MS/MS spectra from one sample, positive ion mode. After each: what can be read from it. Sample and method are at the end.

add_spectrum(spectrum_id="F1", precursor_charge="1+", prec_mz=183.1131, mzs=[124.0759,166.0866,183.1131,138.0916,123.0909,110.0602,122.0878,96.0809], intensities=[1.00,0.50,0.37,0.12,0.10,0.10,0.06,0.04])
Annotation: Composition C9H15N2O2+; not identified further. RT 2.9 min.
Annotated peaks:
183.1131 C9H15N2O2+ precursor
166.0866 C9H12NO2+ (NH3 lost)
138.0916 C8H12NO+ (CH3NO lost)
124.0759 C7H10NO+ (C2H5NO lost)
123.0909 C7H11N2+ (C2H4O2 lost)
110.0602 C6H8NO+ (C3H7NO lost)
96.0809 C6H10N+ (C3H5NO2 lost)

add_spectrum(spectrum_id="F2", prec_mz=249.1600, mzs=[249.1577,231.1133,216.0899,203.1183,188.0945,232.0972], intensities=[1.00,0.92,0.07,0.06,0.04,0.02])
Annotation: Unassigned. RT 2.8 min.

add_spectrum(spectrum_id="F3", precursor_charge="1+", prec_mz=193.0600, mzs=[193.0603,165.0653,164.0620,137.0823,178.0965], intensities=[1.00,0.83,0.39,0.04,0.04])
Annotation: No confident match or formula. RT 2.9 min.

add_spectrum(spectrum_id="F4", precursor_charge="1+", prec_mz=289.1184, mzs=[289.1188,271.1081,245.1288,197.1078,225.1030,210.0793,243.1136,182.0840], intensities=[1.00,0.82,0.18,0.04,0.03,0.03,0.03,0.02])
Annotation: Composition C15H17N2O4+; not identified further. RT 3.3 min.
Annotated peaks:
289.1188 C15H17N2O4+ precursor
271.1081 C15H15N2O3+ (H2O lost)
245.1288 C14H17N2O2+ (CO2 lost)
225.1030 C14H13N2O+ (CH2O2 + H2O lost)
197.1078 C13H13N2+ (C2H4O4 lost)

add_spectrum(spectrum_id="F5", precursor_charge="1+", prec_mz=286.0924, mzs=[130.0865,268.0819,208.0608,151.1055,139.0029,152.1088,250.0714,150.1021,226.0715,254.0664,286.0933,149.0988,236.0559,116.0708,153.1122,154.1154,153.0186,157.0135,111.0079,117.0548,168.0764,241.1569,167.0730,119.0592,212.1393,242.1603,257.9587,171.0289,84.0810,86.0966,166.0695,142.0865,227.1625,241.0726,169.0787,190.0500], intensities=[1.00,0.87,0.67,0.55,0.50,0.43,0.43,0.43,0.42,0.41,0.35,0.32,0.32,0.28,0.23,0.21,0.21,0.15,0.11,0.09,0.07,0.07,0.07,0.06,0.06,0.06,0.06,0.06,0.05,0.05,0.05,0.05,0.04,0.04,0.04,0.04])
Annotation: C12H16NO7+; most likely C12H15NO7 as [M+H]+. No structure assigned. Likely class: Carboxylic acids and derivatives. RT 3.3 min.
Annotated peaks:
286.0933 C12H16NO7+ precursor
268.0819 C12H14NO6+ (H2O lost)
254.0664 C11H12NO6+ (CH4O lost)
250.0714 C12H12NO5+ (2 H2O lost)
236.0559 C11H10NO5+ (CH6O2 lost)
226.0715 C10H12NO5+ (C2H4O2 lost)
208.0608 C10H10NO4+ (C2H6O3 lost)
171.0289 C7H7O5+ (C5H9NO2 lost)
157.0135 C6H5O5+ (C6H11NO2 lost)
153.0186 C7H5O4+ (C5H11NO3 lost)
142.0865 C7H12NO2+ (C5H4O5 lost)
130.0865 C6H12NO2+ (C6H4O5 lost)
117.0548 C5H9O3+ (C7H7NO4 lost)
116.0708 C5H10NO2+ (C7H6O5 lost)
111.0079 C5H3O3+ (C7H13NO4 lost)
86.0966 C5H12N+ (C7H4O7 lost)
84.0810 C5H10N+

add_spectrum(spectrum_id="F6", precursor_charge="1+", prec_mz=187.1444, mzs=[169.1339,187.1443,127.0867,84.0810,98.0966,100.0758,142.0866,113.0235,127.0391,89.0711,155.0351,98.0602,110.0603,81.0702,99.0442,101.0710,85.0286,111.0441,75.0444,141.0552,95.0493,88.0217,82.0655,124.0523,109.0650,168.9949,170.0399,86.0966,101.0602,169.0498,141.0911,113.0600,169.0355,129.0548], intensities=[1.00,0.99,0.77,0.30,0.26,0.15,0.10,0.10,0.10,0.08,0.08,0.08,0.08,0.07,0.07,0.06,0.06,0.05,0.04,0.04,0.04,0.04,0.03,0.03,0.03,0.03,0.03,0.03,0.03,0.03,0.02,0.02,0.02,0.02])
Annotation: Composition C9H19N2O2+; not identified further. RT 3.4 min.
Annotated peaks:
187.1443 C9H19N2O2+ precursor
169.1339 C9H17N2O+ (H2O lost)
142.0866 C7H12NO2+ (C2H7N lost)
127.0867 C6H11N2O+ (C3H8O lost)
110.0603 C6H8NO+ (C3H11NO lost)
101.0710 C4H9N2O+ (C5H10O lost)
100.0758 C5H10NO+ (C4H9NO lost)
99.0442 C5H7O2+ (C4H12N2 lost)
98.0966 C6H12N+ (C3H7NO2 lost)
98.0602 C5H8NO+ (C4H11NO lost)
89.0711 C3H9N2O+ (C6H10O lost)
85.0286 C4H5O2+ (C5H14N2 lost)
84.0810 C5H10N+ (C4H9NO2 lost)
81.0702 C6H9+ (C3H10N2O2 lost)

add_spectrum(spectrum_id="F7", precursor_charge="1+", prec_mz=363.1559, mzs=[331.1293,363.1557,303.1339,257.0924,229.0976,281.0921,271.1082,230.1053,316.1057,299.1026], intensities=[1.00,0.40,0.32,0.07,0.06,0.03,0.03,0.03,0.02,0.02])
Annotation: C18H23N2O6+; most likely C18H22N2O6 as [M+H]+. No structure assigned. RT 3.4 min.
Annotated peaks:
363.1557 C18H23N2O6+ precursor
331.1293 C17H19N2O5+ (CH4O lost)
303.1339 C16H19N2O4+ (C2H4O2 lost)
257.0924 C14H13N2O3+ (C4H10O3 lost)
229.0976 C13H13N2O2+ (C5H10O4 lost)

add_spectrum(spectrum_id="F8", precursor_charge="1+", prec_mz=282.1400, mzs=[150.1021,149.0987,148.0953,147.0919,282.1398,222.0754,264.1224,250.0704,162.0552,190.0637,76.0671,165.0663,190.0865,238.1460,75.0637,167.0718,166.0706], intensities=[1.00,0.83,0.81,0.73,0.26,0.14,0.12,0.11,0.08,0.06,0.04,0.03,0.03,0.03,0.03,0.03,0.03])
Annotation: No annotation. RT 3.2 min.

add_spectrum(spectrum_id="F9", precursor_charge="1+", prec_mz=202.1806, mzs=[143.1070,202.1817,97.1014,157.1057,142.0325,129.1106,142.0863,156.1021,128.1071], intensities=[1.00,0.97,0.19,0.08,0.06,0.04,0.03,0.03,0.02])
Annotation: Composition C11H24NO2+; not identified further. RT 3.4 min.
Annotated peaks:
202.1817 C11H24NO2+ precursor
143.1070 C8H15O2+ (C3H9N lost)
97.1014 C7H13+ (C4H11NO2 lost)

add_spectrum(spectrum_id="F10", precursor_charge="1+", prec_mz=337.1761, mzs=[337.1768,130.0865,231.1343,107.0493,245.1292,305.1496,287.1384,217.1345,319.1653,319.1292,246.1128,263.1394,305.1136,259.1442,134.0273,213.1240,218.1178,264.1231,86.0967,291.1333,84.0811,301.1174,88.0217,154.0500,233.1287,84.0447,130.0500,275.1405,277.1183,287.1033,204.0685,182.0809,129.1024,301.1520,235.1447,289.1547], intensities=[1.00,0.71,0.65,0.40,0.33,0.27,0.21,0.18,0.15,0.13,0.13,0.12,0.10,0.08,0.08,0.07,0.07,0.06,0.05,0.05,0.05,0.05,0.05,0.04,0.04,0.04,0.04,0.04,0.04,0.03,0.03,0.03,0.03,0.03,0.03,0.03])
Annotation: C17H25N2O5+; most likely C17H24N2O5 as [M+H]+. No structure assigned. RT 3.2 min.
Annotated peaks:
337.1768 C17H25N2O5+ precursor
319.1653 C17H23N2O4+ (H2O lost)
305.1496 C16H21N2O4+ (CH4O lost)
291.1333 C15H19N2O4+ (C2H6O lost)
287.1384 C16H19N2O3+ (CH6O2 lost)
277.1183 C14H17N2O4+ (C3H8O lost)
264.1231 C14H18NO4+ (C3H7NO lost)
263.1394 C14H19N2O3+ (C3H6O2 lost)
259.1442 C15H19N2O2+ (C2H6O3 lost)
246.1128 C14H16NO3+ (C3H9NO2 lost)
245.1292 C14H17N2O2+ (C3H8O3 lost)
233.1287 C13H17N2O2+ (C4H8O3 lost)
231.1343 C10H19N2O4+ (C7H6O lost)
218.1178 C13H16NO2+ (C4H9NO3 lost)
217.1345 C13H17N2O+ (C4H8O4 lost)
213.1240 C10H17N2O3+ (C7H8O2 lost)
182.0809 C9H12NO3+ (C8H13NO2 lost)
154.0500 C7H8NO3+ (C10H17NO2 lost)
130.0865 C6H12NO2+
130.0500 C5H8NO3+
107.0493 C7H7O+
86.0967 C5H12N+
84.0811 C5H10N+
84.0447 C4H6NO+

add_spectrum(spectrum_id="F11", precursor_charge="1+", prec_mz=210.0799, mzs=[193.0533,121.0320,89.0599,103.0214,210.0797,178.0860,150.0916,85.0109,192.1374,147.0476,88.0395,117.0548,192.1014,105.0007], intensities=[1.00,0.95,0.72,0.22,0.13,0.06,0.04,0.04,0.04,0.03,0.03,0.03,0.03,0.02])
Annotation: Composition C7H16NO4S+; not identified further. Likely class: Carboxylic acids and derivatives. RT 3.0 min.
Annotated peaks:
210.0797 C7H16NO4S+ precursor
193.0533 C7H13O4S+ (NH3 lost)
121.0320 C4H9O2S+ (C3H7NO2 lost)
103.0214 C4H7OS+ (C3H9NO3 lost)
89.0599 C4H9O2+ (C3H7NO2S lost)

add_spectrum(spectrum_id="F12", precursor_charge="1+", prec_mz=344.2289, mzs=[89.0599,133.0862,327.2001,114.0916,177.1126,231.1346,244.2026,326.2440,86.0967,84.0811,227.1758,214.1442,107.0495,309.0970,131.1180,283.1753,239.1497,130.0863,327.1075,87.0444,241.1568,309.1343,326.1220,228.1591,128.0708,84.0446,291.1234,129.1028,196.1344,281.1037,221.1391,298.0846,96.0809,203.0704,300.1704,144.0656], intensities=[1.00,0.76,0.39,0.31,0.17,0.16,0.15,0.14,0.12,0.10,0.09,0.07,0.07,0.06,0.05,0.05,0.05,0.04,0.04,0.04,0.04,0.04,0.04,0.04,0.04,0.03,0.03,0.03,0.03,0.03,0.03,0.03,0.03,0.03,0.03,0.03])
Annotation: Composition C14H34NO8+; not identified further. Likely class: Organooxygen compounds. RT 3.3 min.
Annotated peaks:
283.1753 C12H27O7+ (C2H7NO lost)
239.1497 C10H23O6+ (C4H11NO2 lost)
214.1442 C11H20NO3+ (C3H14O5 lost)
177.1126 C8H17O4+ (C6H17NO4 lost)
133.0862 C6H13O3+
107.0495 C7H7O+
89.0599 C4H9O2+

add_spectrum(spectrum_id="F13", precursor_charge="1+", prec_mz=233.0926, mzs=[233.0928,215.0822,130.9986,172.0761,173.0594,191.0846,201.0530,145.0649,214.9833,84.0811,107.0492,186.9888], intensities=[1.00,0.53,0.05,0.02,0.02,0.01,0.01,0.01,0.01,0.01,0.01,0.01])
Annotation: Composition C12H13N2O3+; not identified further. RT 3.3 min.
Annotated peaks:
233.0928 C12H13N2O3+ precursor
215.0822 C12H11N2O2+ (H2O lost)

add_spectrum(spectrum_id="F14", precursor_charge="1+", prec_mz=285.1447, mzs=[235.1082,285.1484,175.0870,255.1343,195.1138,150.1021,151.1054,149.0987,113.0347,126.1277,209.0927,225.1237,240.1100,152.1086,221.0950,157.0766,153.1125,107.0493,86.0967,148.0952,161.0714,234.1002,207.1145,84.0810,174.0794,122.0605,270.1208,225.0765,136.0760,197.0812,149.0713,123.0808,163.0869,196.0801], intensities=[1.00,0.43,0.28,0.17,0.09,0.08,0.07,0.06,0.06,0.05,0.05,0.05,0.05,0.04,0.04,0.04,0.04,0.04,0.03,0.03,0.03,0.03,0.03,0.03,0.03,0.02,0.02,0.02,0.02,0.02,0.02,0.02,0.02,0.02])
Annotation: C13H21N2O5+; most likely C13H20N2O5 as [M+H]+. No structure assigned. RT 3.1 min.
Annotated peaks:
255.1343 C12H19N2O4+ (CH2O lost)
235.1082 C12H15N2O3+ (CH6O2 lost)
225.1237 C11H17N2O3+ (C2H4O2 lost)
209.0927 C10H13N2O3+ (C3H8O2 lost)
195.1138 C10H15N2O2+ (C3H6O3 lost)
175.0870 C10H11N2O+ (C3H10O4 lost)
157.0766 C10H9N2+ (C3H12O5 lost)
126.1277 C8H16N+ (C5H5NO5 lost)
113.0347 C4H5N2O2+ (C9H16O3 lost)

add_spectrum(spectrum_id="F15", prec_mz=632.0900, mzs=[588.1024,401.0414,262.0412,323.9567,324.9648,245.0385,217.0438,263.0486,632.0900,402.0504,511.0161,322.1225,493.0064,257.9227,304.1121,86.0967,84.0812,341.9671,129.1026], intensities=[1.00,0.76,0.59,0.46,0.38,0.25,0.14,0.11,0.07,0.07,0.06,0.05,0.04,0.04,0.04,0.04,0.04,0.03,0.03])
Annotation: Unknown. RT 3.4 min.

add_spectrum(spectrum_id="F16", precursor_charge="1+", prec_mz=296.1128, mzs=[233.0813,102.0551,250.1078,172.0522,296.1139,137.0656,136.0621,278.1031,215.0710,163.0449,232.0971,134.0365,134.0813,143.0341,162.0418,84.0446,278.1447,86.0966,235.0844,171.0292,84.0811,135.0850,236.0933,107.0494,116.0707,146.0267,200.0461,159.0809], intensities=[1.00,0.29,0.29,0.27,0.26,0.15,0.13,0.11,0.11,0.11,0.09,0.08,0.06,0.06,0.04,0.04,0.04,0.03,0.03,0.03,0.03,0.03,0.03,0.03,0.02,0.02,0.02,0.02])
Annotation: C14H18NO6+; most likely C14H17NO6 as [M+H]+. No structure assigned. RT 3.1 min.
Annotated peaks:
296.1139 C14H18NO6+ precursor
278.1031 C14H16NO5+ (H2O lost)
250.1078 C13H16NO4+ (CH2O2 lost)
233.0813 C13H13O4+ (CH5NO2 lost)
232.0971 C13H14NO3+ (CH2O2 + H2O lost)
215.0710 C13H11O3+ (CH7NO3 lost)
172.0522 C11H8O2+•
143.0341 C6H7O4+ (C8H11NO2 lost)
134.0813 C5H12NO3+ (C9H6O3 lost)
102.0551 C4H8NO2+ (C10H10O4 lost)
84.0446 C4H6NO+

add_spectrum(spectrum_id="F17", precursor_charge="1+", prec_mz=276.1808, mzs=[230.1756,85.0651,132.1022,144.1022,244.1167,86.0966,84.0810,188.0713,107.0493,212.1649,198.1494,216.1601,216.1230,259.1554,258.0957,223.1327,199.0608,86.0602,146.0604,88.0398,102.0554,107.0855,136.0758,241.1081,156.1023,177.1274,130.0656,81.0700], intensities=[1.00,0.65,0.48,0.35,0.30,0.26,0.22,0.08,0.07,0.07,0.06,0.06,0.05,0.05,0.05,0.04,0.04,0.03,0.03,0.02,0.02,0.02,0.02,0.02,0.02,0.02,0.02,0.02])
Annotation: C13H26NO5+; most likely C13H25NO5 as [M+H]+. No structure assigned. RT 3.4 min.
Annotated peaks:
230.1756 C12H24NO3+ (CH2O2 lost)
223.1327 C13H19O3+ (2 H2O + NH3 lost)
216.1601 C11H22NO3+ (C2H4O2 lost)
216.1230 C10H18NO4+ (C3H8O lost)
212.1649 C12H22NO2+ (CH2O2 + H2O lost)
198.1494 C11H20NO2+ (C2H6O3 lost)
144.1022 C7H14NO2+ (C6H12O3 lost)
132.1022 C6H14NO2+ (C7H12O3 lost)
107.0493 C7H7O+ (C6H19NO4 lost)
86.0966 C5H12N+ (C8H14O5 lost)
85.0651 C5H9O+ (C8H17NO4 lost)
84.0810 C5H10N+ (C8H16O5 lost)

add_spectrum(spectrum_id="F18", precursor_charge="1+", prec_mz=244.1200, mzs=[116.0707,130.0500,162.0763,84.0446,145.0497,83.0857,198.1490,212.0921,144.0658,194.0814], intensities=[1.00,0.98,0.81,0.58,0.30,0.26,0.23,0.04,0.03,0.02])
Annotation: C11H18NO5+; most likely C11H17NO5 as [M+H]+. No structure assigned. Likely class: Carboxylic acids and derivatives. RT 2.9 min.
Annotated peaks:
212.0921 C10H14NO4+ (CH4O lost)
162.0763 C6H12NO4+ (C5H6O lost)
145.0497 C6H9O4+ (C5H9NO lost)
130.0500 C5H8NO3+ (C6H10O2 lost)
116.0707 C5H10NO2+ (C6H8O3 lost)
84.0446 C4H6NO+ (C7H12O4 lost)
83.0857 C6H11+ (C5H7NO5 lost)

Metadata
Source given for the study: environmental samples
Acquired on: Q Exactive
Extract: solid-phase extraction (PPL)
Setting: coral reef, Moorea
Material: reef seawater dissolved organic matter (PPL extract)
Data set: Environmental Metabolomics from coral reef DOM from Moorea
